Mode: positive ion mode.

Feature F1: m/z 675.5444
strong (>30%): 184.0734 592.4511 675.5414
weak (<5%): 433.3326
Lipid: SM 32:1;O2 (C37H75N2O6P, [M+H]+). Observed at 5.1 min.
Peak formulas, by exact mass: m/z 184.0734 C5H15NO4P+; m/z 675.5414 C37H76N2O6P+ (precursor)

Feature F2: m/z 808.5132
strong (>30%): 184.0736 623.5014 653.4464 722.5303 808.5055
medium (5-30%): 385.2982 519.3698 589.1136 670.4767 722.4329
[M+H]+ of PS 38:6, C44H74NO10P (rule-based lipid annotation). Observed at 5.1 min.
Peak formulas, by exact mass: m/z 519.3698 C31H51O6+; m/z 722.4329 C43H63O7P+•; m/z 808.5055 C44H75NO10P+ (precursor)

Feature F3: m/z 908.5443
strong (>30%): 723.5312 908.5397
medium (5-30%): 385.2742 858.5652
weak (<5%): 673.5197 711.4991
PS 46:12, C52H78NO10P, [M+H]+; phosphatidylserine by its class-specific fragments. Observed at 5.1 min.

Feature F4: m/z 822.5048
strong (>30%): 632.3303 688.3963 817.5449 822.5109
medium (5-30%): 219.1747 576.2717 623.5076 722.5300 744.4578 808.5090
Not annotated. Observed at 5.1 min.

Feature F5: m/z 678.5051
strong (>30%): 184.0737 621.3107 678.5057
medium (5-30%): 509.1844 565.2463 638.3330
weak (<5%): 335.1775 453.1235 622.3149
phosphatidylcholine; PC 28:0; C36H72NO8P; [M+H]+. Observed at 5.1 min.
Peak formulas, by exact mass: m/z 184.0737 C5H15NO4P+; m/z 678.5057 C36H73NO8P+ (precursor)

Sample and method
Source: Mus musculus
Run details: method: QTOF positive mode; time: 1 year old; material: retinal tissue; sex: male
Dataset: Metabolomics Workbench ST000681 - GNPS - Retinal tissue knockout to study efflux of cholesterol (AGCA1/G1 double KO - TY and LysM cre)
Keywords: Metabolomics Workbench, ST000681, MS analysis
